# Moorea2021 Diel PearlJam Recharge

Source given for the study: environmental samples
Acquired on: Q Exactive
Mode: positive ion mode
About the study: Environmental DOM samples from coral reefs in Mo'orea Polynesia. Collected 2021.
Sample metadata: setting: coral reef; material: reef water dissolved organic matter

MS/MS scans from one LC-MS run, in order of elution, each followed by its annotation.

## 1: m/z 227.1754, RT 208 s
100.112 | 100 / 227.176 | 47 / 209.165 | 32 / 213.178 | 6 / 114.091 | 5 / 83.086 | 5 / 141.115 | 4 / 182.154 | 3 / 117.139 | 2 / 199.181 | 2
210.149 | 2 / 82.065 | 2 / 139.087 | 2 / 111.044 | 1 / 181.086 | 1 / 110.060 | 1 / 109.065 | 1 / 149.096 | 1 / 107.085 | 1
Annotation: Composition C12H23N2O2+; not identified further.
Fragment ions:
  83.086 C6H11+
  100.112 C6H14N+
  114.091 C6H12NO+
  209.165 C12H21N2O+ loss of H2O
  227.176 precursor

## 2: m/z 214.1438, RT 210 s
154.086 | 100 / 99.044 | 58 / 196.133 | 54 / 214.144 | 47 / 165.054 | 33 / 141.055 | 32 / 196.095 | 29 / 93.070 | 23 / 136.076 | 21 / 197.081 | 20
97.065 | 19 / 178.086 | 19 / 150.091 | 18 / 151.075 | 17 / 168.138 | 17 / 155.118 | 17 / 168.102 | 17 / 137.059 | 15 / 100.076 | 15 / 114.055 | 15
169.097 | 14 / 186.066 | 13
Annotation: Composition C11H20NO3+; not identified further.
Fragment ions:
  93.070 C7H9+
  97.065 C6H9O+
  99.044 C5H7O2+
  100.076 C5H10NO+
  114.055 C5H8NO2+
  136.076 C8H10NO+ loss of C3H10O2
  137.059 C8H9O2+ loss of C3H11NO
  141.055 C7H9O3+ loss of C4H11N
  150.091 C9H12NO+ loss of C2H8O2
  151.075 C9H11O2+ loss of C2H9NO
  154.086 C8H12NO2+ loss of C3H8O
  168.102 C9H14NO2+ loss of C2H6O
  168.138 C10H18NO+ loss of CH2O2
  196.133 C11H18NO2+ loss of H2O
  214.144 precursor

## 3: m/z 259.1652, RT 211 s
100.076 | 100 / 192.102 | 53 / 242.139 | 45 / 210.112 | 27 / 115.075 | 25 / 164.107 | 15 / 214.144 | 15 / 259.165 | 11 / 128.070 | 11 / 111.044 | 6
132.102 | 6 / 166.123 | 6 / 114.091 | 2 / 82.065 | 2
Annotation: C12H23N2O4+; most likely C12H22N2O4 as [M+H]+. No structure assigned.
Fragment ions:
  100.076 C5H10NO+
  111.044 C6H7O2+
  115.075 C6H11O2+
  128.070 C6H10NO2+
  132.102 C6H14NO2+
  164.107 C10H14NO+ loss of C2H9NO3
  166.123 C10H16NO+ loss of C2H7NO3
  192.102 C11H14NO2+ loss of CH9NO2
  210.112 C11H16NO3+ loss of CH7NO
  214.144 C11H20NO3+ loss of CH3NO
  242.139 C12H20NO4+ loss of NH3
  259.165 precursor

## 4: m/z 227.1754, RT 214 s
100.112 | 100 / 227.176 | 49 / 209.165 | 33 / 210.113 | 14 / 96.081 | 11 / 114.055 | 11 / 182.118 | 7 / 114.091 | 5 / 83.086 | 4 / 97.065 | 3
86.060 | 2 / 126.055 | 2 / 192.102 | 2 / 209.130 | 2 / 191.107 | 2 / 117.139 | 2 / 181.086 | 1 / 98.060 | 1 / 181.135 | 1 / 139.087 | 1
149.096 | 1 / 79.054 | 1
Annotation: Composition C12H23N2O2+; not identified further.
Fragment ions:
  96.081 C6H10N+
  100.112 C6H14N+
  114.055 C5H8NO2+
  114.091 C6H12NO+
  182.118 C10H16NO2+ loss of C2H7N
  209.165 C12H21N2O+ loss of H2O
  227.176 precursor

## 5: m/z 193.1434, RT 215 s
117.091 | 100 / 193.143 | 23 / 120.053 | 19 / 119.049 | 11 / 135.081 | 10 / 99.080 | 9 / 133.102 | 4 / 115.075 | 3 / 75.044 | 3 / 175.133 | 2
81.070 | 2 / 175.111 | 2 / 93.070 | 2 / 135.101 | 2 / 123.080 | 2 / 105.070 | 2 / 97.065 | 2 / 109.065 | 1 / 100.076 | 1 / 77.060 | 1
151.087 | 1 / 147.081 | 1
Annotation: C9H21O4+; most likely C9H20O4 as [M+H]+. No structure assigned. Class: Organooxygen compounds.
Possible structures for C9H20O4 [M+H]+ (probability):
  3-[3-(3-hydroxypropoxy)propoxy]propan-1-ol, OCCCOCCCOCCCO (0.06)
  1-[2-(2-hydroxypropoxy)propoxy]propan-2-ol, CC(O)COCC(C)OCC(C)O (0.06)
  2-[2-(2-hydroxypropoxy)propoxy]propan-1-ol, CC(O)COC(C)COC(C)CO (0.04)
  2-[1-(2-hydroxypropoxy)propan-2-yloxy]propan-1-ol, CC(O)COCC(C)OC(C)CO (0.04)
  none of these (0.80)
Fragment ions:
  99.080 C6H11O+ loss of C3H10O3
  117.091 C6H13O2+ loss of C3H8O2
  193.143 precursor
